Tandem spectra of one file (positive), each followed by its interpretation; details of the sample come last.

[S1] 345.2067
Tall, > 25 %: 243.1746 [C17H23O+] / 201.1277 [C14H17O+] / 267.1744 [C19H23O+ (C2H6O3 lost)] / 183.1171 [C14H15+] / 225.1642 [C17H21+] / 159.1171 [C12H15+] / 81.0701 [C6H9+] / 131.0856 [C10H11+] / 145.1014 [C11H13+] / 313.1809 [C20H25O3+ (CH4O lost)] / 157.1014 [C12H13+] / 161.0964 [C11H13O+] / 169.1015 [C13H13+] / 285.1849 [C19H25O2+ (C2H4O2 lost)] / 133.1013 [C10H13+] / 143.0857 [C11H11+] / 229.1227 [C15H17O2+] / 295.1694 [C20H23O2+ (CH6O2 lost)] / 119.0857 [C9H11+] / 95.0856 [C7H11+] / 197.1327 [C15H17+] / 345.2061 [C21H29O4+ (precursor)] / 105.0701 [C8H9+] / 107.0857 [C8H11+] / 129.0701 [C10H9+] / 117.0700 [C9H9+] / 155.0856 [C12H11+] / 185.1328 [C14H17+].
Result: Best ion formula, uncertain: C21H29O4+. Retention time: 10.6 min.

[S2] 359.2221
Medium, 5–25 %: 121.1014 [C9H13+] / 201.0913 [C13H13O2+] / 171.1171 [C13H15+] / 169.1017 [C13H13+] / 183.1172 [C14H15+] / 341.3041 / 253.1958 [C19H25+] / 281.1902 [C20H25O+ (C2H6O3 lost)] / 173.0962 [C12H13O+]. Tall, > 25 %: 359.2206 [C22H31O4+ (precursor)] / 129.0184 [C5H5O4+] / 109.1015 [C8H13+] / 105.0701 [C8H9+] / 119.0857 [C9H11+] / 299.2001 [C20H27O2+ (C2H4O2 lost)] / 95.0856 [C7H11+] / 93.0701 [C7H9+] / 107.0857 [C8H11+] / 243.1383 [C16H19O2+] / 145.1015 [C11H13+] / 81.0701 [C6H9+] / 197.1328 [C15H17+] / 157.1015 [C12H13+] / 143.0857 [C11H11+] / 131.0858 [C10H11+] / 133.1013 [C10H13+] / 185.0811 [C9H13O4+] / 159.1171 [C12H15+].
Result: Composition C22H31O4+; not identified further. Retention time: 10.3 min.

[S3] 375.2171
Tall, > 25 %: 81.0702 [C6H9+] / 343.1909 [C21H27O4+ (CH4O lost)] / 375.2134 [C22H31O5+ (precursor)] / 241.1591 [C17H21O+] / 157.1015 [C12H13+] / 199.1124 [C14H15O+] / 283.1686 [C19H23O2+ (C3H8O3 lost)] / 315.1950 [C20H27O3+ (C2H4O2 lost)] / 131.0858 [C10H11+] / 145.1013 [C11H13+] / 223.1489 [C17H19+] / 119.0857 [C9H11+] / 181.1014 [C14H13+] / 143.0856 [C11H11+] / 105.0700 [C8H9+] / 265.1598 [C19H21O+] / 183.1174 [C14H15+] / 93.0701 [C7H9+] / 133.1014 [C10H13+] / 95.0856 [C7H11+] / 161.0963 [C11H13O+] / 311.1636 [C20H23O3+ (C2H8O2 lost)] / 99.0805 [C6H11O+] / 107.0858 [C8H11+] / 185.0963 [C13H13O+] / 173.0964 [C12H13O+] / 169.1012 [C13H13+] / 109.1014 [C8H13+].
Result: Composition C22H31O5+; not identified further. Retention time: 10.3 min.

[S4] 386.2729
Medium, 5–25 %: 161.1326 [C12H17+] / 119.0856 [C9H11+] / 135.1168 [C10H15+] / 107.0856 [C8H11+] / 149.1326 [C11H17+] / 93.0699 [C7H9+] / 163.1483 [C12H19+] / 175.1483 [C13H19+] / 179.1795 [C13H23+] / 337.2193 [C20H33O2S+ (CH7NO lost)] / 165.1639 [C12H21+] / 114.0914 [C6H12NO+] / 105.0699 [C8H9+] / 137.1326 [C10H17+] / 100.0757 [C5H10NO+] / 91.0542 [C7H7+]. Tall, > 25 %: 263.2369 [C18H31O+] / 245.2265 [C18H29+] / 95.0856 [C7H11+] / 280.2634 [C18H34NO+] / 81.0701 [C6H9+] / 109.1012 [C8H13+] / 83.0857 [C6H11+] / 123.1168 [C9H15+] / 133.1012 [C10H13+] / 121.1012 [C9H13+] / 97.1012 [C7H13+] / 147.1169 [C11H15+].
Result: C21H40NO3S+ fits the precursor and fragments; [M+H]+ of C21H39NO3S. Structure not assigned. Retention time: 10.8 min.

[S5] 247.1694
Short, ≤ 5 %: 147.1170 [C11H15+] / 107.0856 [C8H11+] / 173.0964 [C12H13O+ (C4H10O lost)] / 177.0912 [C11H13O2+ (C5H10 lost)] / 121.1012 [C9H13+] / 93.0700 [C7H9+] / 91.0542 [C7H7+] / 95.0856 [C7H11+] / 229.1592 [C16H21O+ (H2O lost)] / 117.0549 / 81.0701 / 135.1168 / 135.0806. Medium, 5–25 %: 205.1226 [C13H17O2+ (C3H6 lost)] / 131.0857 [C10H11+] / 219.1747 [C15H23O+ (CO lost)] / 119.0857 [C9H11+] / 163.1120 [C11H15O+ (C5H8O lost)] / 173.1326 [C13H17+ (C3H6O2 lost)] / 105.0700 [C8H9+] / 133.1013 [C10H13+] / 117.0699 [C9H9+]. Tall, > 25 %: 247.1695 [C16H23O2+ (precursor)] / 145.1013 [C11H13+] / 159.1171 [C12H15+ (C4H8O2 lost)] / 201.1640 [C15H21+ (CH2O2 lost)] / 191.1068 [C12H15O2+ (C4H8 lost)].
Result: Composition C16H23O2+; not identified further. Retention time: 10.3 min.

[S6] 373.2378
Medium, 5–25 %: 373.2361 [C23H33O4+ (precursor)] / 107.0856 [C8H11+] / 95.0856 [C7H11+] / 185.1325 [C14H17+] / 239.1432 [C17H19O+] / 199.1119 [C14H15O+] / 93.0699 [C7H9+]. Tall, > 25 %: 281.1899 [C20H25O+ (C3H8O3 lost)] / 197.1326 [C15H17+] / 225.1277 [C16H17O+] / 341.2116 [C22H29O3+ (CH4O lost)] / 253.1952 [C19H25+] / 313.2159 [C21H29O2+ (C2H4O2 lost)] / 169.1013 [C13H13+] / 157.1013 [C12H13+] / 109.1013 [C8H13+] / 183.1170 [C14H15+] / 171.1169 [C13H15+] / 155.0856 [C12H11+] / 143.0854 [C11H11+] / 81.0701 [C6H9+] / 145.1012 [C11H13+] / 105.0699 [C8H9+] / 99.0805 [C6H11O+] / 119.0856 [C9H11+] / 159.1170 [C12H15+] / 131.0856 [C10H11+] / 211.1483 [C16H19+].
Result: Composition C23H33O4+; not identified further. Retention time: 10.8 min.

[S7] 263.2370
Short, ≤ 5 %: 165.1641 [C12H21+ (C6H10O lost)] / 189.1640 [C14H21+ (C4H10O lost)] / 99.0806 [C6H11O+] / 97.0650 [C6H9O+]. Medium, 5–25 %: 121.1013 [C9H13+] / 93.0700 [C7H9+] / 107.0857 [C8H11+] / 149.1327 [C11H17+] / 137.1327 [C10H17+] / 135.1170 [C10H15+] / 83.0858 [C6H11+] / 147.1170 [C11H15+] / 163.1483 [C12H19+] / 133.1013 [C10H13+] / 161.1326 [C12H17+] / 79.0545 [C6H7+] / 119.0858 [C9H11+] / 105.0700 [C8H9+] / 175.1485 [C13H19+ (C5H12O lost)] / 97.1013 [C7H13+] / 151.1485 [C11H19+] / 91.0542 [C7H7+]. Tall, > 25 %: 263.2369 [C18H31O+ (precursor)] / 95.0856 [C7H11+] / 81.0701 [C6H9+] / 109.1014 [C8H13+] / 245.2266 [C18H29+ (H2O lost)] / 123.1170 [C9H15+].
Result: Composition C18H31O+; not identified further. Class: Fatty Acyls. Retention time: 10.9 min.

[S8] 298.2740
Medium, 5–25 %: 135.1171 [C10H15+] / 280.2634 [C18H34NO+ (H2O lost)] / 119.0858 [C9H11+] / 163.1487 [C12H19+] / 147.1170 [C11H15+] / 175.1483 / 161.1329 [C12H17+] / 149.1326 [C11H17+] / 137.1327 [C10H17+] / 165.1278 / 179.1438 / 189.1637 / 151.1118 [C10H15O+]. Tall, > 25 %: 81.0701 [C6H9+] / 141.1275 [C9H17O+] / 263.2371 [C18H31O+ (H2O + NH3 lost)] / 97.1013 [C7H13+] / 95.0856 [C7H11+] / 83.0858 [C6H11+] / 245.2267 [C18H29+ (2 H2O + NH3 lost)] / 109.1013 [C8H13+] / 123.1169 [C9H15+] / 111.1170 [C8H15+] / 107.0857 [C8H11+] / 133.1013 [C10H13+] / 253.2527 [C17H33O+ (CH3NO lost)] / 281.2477 [C18H33O2+ (NH3 lost)] / 121.1013 [C9H13+].
Result: Composition C18H36NO2+; not identified further. Retention time: 10.5 min.

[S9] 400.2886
Medium, 5–25 %: 149.1327 [C11H17+] / 100.0758 [C5H10NO+] / 175.1484 [C13H19+] / 163.1483 [C12H19+] / 137.1326 [C10H17+] / 91.0543 [C7H7+] / 114.0915 [C6H12NO+] / 105.0700 [C8H9+] / 165.1641 [C12H21+] / 79.0545 [C6H7+]. Tall, > 25 %: 95.0856 [C7H11+] / 263.2371 [C18H31O+] / 81.0701 [C6H9+] / 245.2266 [C18H29+] / 109.1013 [C8H13+] / 280.2635 [C18H34NO+] / 83.0857 [C6H11+] / 133.1013 [C10H13+] / 97.1013 [C7H13+] / 123.1169 [C9H15+] / 121.1013 [C9H13+] / 351.2357 [C21H35O2S+ (CH7NO lost)] / 147.1170 [C11H15+] / 161.1327 [C12H17+] / 119.0857 [C9H11+] / 135.1169 [C10H15+] / 107.0857 [C8H11+] / 93.0700 [C7H9+].
Result: Formula only (level 4): C22H41NO3S, [M+H]+. Retention time: 10.8 min.

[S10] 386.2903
Short, ≤ 5 %: 83.0856 [C6H11+] / 121.1015 / 345.2286 / 97.1015 [C7H13+] / 305.2105 / 354.2647 [C20H36NO4+ (CH4O lost)] / 93.0698. Medium, 5–25 %: 107.0493 / 98.0602 [C5H8NO+] / 135.1170 / 95.0856 [C7H11+] / 81.0702 [C6H9+] / 109.1015 [C8H13+] / 368.3334 / 107.0857 / 159.0653 [C7H11O4+] / 337.2372. Tall, > 25 %: 144.0657 [C6H10NO3+] / 176.0919 [C7H14NO4+] / 386.2946 [C21H40NO5+ (precursor)] / 116.0707 [C5H10NO2+] / 158.0814 [C7H12NO3+] / 84.0446 [C4H6NO+].
Result: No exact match. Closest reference: aminoadipic-acid-C14:0, CCCCCCCCCCCCCC(=O)NC(CCCC(=O)O)C(=O)O ([M+H]+ 372.2744), shifted by +14.0157 (+CH2). (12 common, 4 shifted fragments) So [M+H]+ of C21H39NO5. Reads as one more CH2 (methylated form or homolog). Treat the relationship as a lead only. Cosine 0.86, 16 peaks. Retention time: 10.9 min.

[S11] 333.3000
Short, ≤ 5 %: 187.1482 / 199.1481 / 173.1325 / 147.1170 [C11H15+] / 95.0493 [C6H7O+] / 145.1017 / 161.1330 [C12H17+]. Medium, 5–25 %: 133.0861 / 149.1327 [C11H17+] / 121.1013 [C9H13+] / 107.0855 [C8H11+] / 283.2418 / 95.0857 [C7H11+] / 283.2053 / 107.0705 [C4H11O3+] / 133.1009 [C10H13+] / 93.0701 [C7H9+] / 81.0703 [C6H9+] / 255.2113 / 123.1169 [C9H15+] / 119.0855 [C9H11+] / 109.1013 [C8H13+] / 273.2215 / 159.1174. Tall, > 25 %: 89.0599 / 151.0967 [C6H15O4+] / 85.1014 [C6H13+] / 301.2164.
Result: C19H41O4+; most likely C19H40O4 as [M+H]+. No structure assigned. Class: Organooxygen compounds. Retention time: 10.9 min.
Possible structures for C19H40O4 [M+H]+ (probability): 0.51 2-[2-(2-tridecoxyethoxy)ethoxy]ethanol, CCCCCCCCCCCCCOCCOCCOCCO | 0.49 something else

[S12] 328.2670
Medium, 5–25 %: 119.0856 [C9H11+] / 93.0699 [C7H9+] / 149.1326 [C11H17+] / 175.1483 [C13H19+] / 163.1482 [C12H19+] / 114.0914 [C6H12NO+] / 137.1325 [C10H17+] / 100.0757 [C5H10NO+] / 165.1639 [C12H21+] / 328.2655 [C19H38NOS+ (precursor)] / 105.0699 [C8H9+] / 179.1795 [C13H23+] / 151.1482 [C11H19+]. Tall, > 25 %: 95.0856 [C7H11+] / 81.0701 [C6H9+] / 263.2369 [C18H31O+ (CH7NS lost)] / 245.2265 [C18H29+ (CH9NOS lost)] / 109.1013 [C8H13+] / 280.2634 [C18H34NO+ (CH4S lost)] / 83.0857 [C6H11+] / 97.1012 [C7H13+] / 133.1012 [C10H13+] / 123.1168 [C9H15+] / 121.1012 [C9H13+] / 147.1169 [C11H15+] / 161.1326 [C12H17+] / 107.0856 [C8H11+] / 135.1168 [C10H15+].
Result: Best ion formula, uncertain: C19H38NOS+. This ion alone may not settle the call. Retention time: 10.9 min.

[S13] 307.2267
Short, ≤ 5 %: 179.1431 [C12H19O+] / 107.0856 / 145.1013 / 187.1482 / 257.1896 / 121.1012 / 219.2109. Medium, 5–25 %: 229.1953 [C17H25+ (C2H6O3 lost)] / 173.1326 [C13H17+] / 159.1170 [C12H15+] / 191.1431 [C13H19O+]. Tall, > 25 %: 247.2057 [C17H27O+ (C2H4O2 lost)] / 275.2004 [C18H27O2+ (CH4O lost)].
Result: C19H31O3+; most likely C19H30O3 as [M+H]+. No structure assigned. Retention time: 10.7 min.

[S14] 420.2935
Short, ≤ 5 %: 137.1328 [C10H17+] / 114.0915 [C6H12NO+] / 151.1485 [C11H19+] / 100.0758 [C5H10NO+]. Medium, 5–25 %: 95.0856 [C7H11+] / 81.0701 [C6H9+] / 109.1013 [C8H13+] / 297.2246 [C18H33OS+] / 83.0858 [C6H11+] / 123.1170 [C9H15+] / 97.1013 [C7H13+] / 121.1013 [C9H13+] / 133.1013 [C10H13+] / 147.1171 [C11H15+] / 161.1328 [C12H17+] / 135.1168 [C10H15+] / 165.1642 [C12H21+] / 179.1796 [C13H23+] / 149.1328 [C11H17+] / 175.1485 [C13H19+] / 163.1483 [C12H19+] / 119.0857 [C9H11+] / 107.0856 [C8H11+] / 93.0700 [C7H9+]. Tall, > 25 %: 280.2636 [C18H34NO+] / 107.0493 [C7H7O+] / 263.2371 [C18H31O+] / 245.2266 [C18H29+].
Result: Best ion formula, uncertain: C25H42NO2S+. Retention time: 10.8 min.

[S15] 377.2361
Short, ≤ 5 %: 137.0269 [C4H9O3S+] / 195.1228. Medium, 5–25 %: 85.1014 [C6H13+] / 87.0442 [C4H7O2+] / 191.0374 [C7H11O4S+] / 77.0058 [C2H5OS+] / 89.0598. Tall, > 25 %: 119.0163 [C4H7O2S+] / 105.0006 [C3H5O2S+].
Result: C19H37O5S+; most likely C19H36O5S as [M+H]+. No structure assigned. Class: Carboxylic acids and derivatives. Retention time: 10.8 min.

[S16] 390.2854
Medium, 5–25 %: 93.0700 [C7H9+] / 97.1013 [C7H13+] / 181.1588 [C12H21O+] / 213.1855 [C13H25O2+] / 101.0598 [C5H9O2+] / 133.1012 [C10H13+] / 358.2807 / 97.0648 [C6H9O+] / 107.0856 [C8H11+] / 135.1166 [C10H15+] / 111.1167 [C8H15+] / 83.0494 [C5H7O+] / 203.1284 [C10H19O4+] / 123.1170 [C9H15+] / 125.0963 [C8H13O+] / 313.2162. Tall, > 25 %: 111.0441 [C6H7O2+] / 171.1382 [C10H19O2+] / 139.1118 [C9H15O+] / 143.0704 [C7H11O3+] / 161.0811 [C7H13O4+] / 115.0755 [C6H11O2+] / 129.0547 [C6H9O3+] / 121.1011 [C9H13+] / 81.0700 [C6H9+] / 95.0857 [C7H11+] / 163.1484 [C12H19+] / 109.1013 [C8H13+].
Result: C20H40NO6+; most likely C20H36O6 as [M+NH4]+. No structure assigned. Retention time: 10.8 min.

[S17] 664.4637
Medium, 5–25 %: 87.0442 [C4H7O2+] / 177.1123 [C8H17O4+] / 147.0806 [C10H11O+] / 165.0913 [C10H13O2+] / 647.4361 [C34H63O11+ (NH3 lost)] / 664.4628 [C34H66NO11+ (precursor)] / 321.2426 [C20H33O3+] / 149.0967 [C10H13O+] / 131.0706 [C6H11O3+] / 86.0968 / 93.0701 [C7H9+] / 447.3472 / 119.0859 [C9H11+] / 175.0972 [C8H15O4+] / 107.0492 [C7H7O+] / 535.3107 [C26H47O11+] / 191.1074 [C12H15O2+] / 135.0808 [C9H11O+] / 105.0701 [C8H9+] / 107.0856 [C8H11+] / 209.1181 [C12H17O3+] / 109.1015 [C8H13+] / 167.1074 [C10H15O2+]. Tall, > 25 %: 89.0599 [C4H9O2+] / 133.0861 [C6H13O3+] / 277.2163 [C18H29O2+] / 233.1903 [C16H25O+] / 121.0651 [C8H9O+].
Result: Composition C34H66NO11+; not identified further. Retention time: 10.4 min.

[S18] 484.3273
Short, ≤ 5 %: 97.0650 [C6H9O+] / 121.1013 [C9H13+] / 119.0857 [C9H11+] / 109.0650 [C7H9O+] / 141.0912 / 139.0756 / 93.0702 / 135.1171. Medium, 5–25 %: 319.2270 [C20H31O3+] / 113.0598 [C6H9O2+] / 137.1327 [C10H17+] / 449.2899 [C26H41O6+ (H2O + NH3 lost)] / 179.1433 [C12H19O+] / 95.0857 [C7H11+] / 109.1014 [C8H13+] / 161.1328 [C12H17+] / 81.0701 [C6H9+] / 83.0857 [C6H11+] / 277.2165 [C18H29O2+] / 99.0442 [C5H7O2+] / 151.1483 [C11H19+] / 137.0963 [C9H13O+] / 107.0857 [C8H11+] / 111.0806 [C7H11O+] / 123.0806 [C8H11O+] / 195.1019 [C11H15O3+]. Tall, > 25 %: 221.1904 [C15H25O+] / 131.0705 [C6H11O3+].
Result: C26H46NO7+; most likely C26H42O7 as [M+NH4]+. No structure assigned. Retention time: 11.0 min.

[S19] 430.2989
Medium, 5–25 %: 119.0856 [C9H11+] / 93.0700 [C7H9+] / 149.1326 [C11H17+] / 175.1483 [C13H19+] / 163.1483 [C12H19+] / 137.1326 [C10H17+] / 165.1640 [C12H21+] / 179.1795 [C13H23+] / 114.0915 [C6H12NO+] / 105.0700 [C8H9+] / 100.0758 [C5H10NO+] / 91.0543 [C7H7+]. Tall, > 25 %: 263.2370 [C18H31O+] / 95.0856 [C7H11+] / 245.2265 [C18H29+] / 81.0701 [C6H9+] / 117.0547 [C5H9O3+] / 280.2635 [C18H34NO+] / 109.1013 [C8H13+] / 83.0857 [C6H11+] / 133.1013 [C10H13+] / 97.1013 [C7H13+] / 123.1169 [C9H15+] / 121.1013 [C9H13+] / 147.1170 [C11H15+] / 161.1326 [C12H17+] / 135.1169 [C10H15+] / 107.0856 [C8H11+].
Result: Formula only (level 4): C23H43NO4S, [M+H]+. Retention time: 10.5 min.

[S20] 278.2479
Medium, 5–25 %: 177.1639 [C13H21+] / 145.1013 [C11H13+] / 161.1327 [C12H17+] / 137.1325 [C10H17+] / 131.0856 [C10H11+] / 147.1170 [C11H15+] / 159.1170 / 187.1482 / 79.0545 [C6H7+] / 133.1013 [C10H13+] / 83.0857 [C6H11+] / 119.0856 [C9H11+] / 105.0700 [C8H9+] / 151.1483 [C11H19+]. Tall, > 25 %: 95.0856 [C7H11+] / 81.0701 [C6H9+] / 261.2214 [C18H29O+ (NH3 lost)] / 243.2109 [C18H27+ (H2O + NH3 lost)] / 109.1013 [C8H13+] / 278.2476 [C18H32NO+ (precursor)] / 121.1013 [C9H13+] / 93.0700 [C7H9+] / 135.1169 [C10H15+] / 123.1169 [C9H15+] / 107.0856 [C8H11+] / 163.1482 [C12H19+] / 149.1326 [C11H17+] / 173.1327.
Result: Composition C18H32NO+; not identified further. Retention time: 10.8 min.

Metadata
Source given for the study: environmental samples
Instrument: Q Exactive
Study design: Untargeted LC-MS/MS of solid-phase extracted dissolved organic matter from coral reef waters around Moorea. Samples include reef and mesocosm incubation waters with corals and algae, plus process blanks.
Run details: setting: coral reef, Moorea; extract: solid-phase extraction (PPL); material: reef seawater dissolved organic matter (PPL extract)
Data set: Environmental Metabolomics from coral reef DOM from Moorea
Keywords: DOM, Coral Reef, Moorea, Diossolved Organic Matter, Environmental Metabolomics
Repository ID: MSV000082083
